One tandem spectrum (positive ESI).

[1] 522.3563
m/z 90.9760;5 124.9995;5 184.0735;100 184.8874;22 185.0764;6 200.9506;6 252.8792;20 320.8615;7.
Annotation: Composition C26H53NO7P+; not identified further. Likely class: Glycerophospholipids. Elutes at 13.1 min.
Fragment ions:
124.9995 = C2H6O4P+
184.0735 = C5H15NO4P+

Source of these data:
MS platform: maXis
Sample metadata: method: C18 RP-UHPLC, positive ESI, maXis Impact; run type: blank
Study: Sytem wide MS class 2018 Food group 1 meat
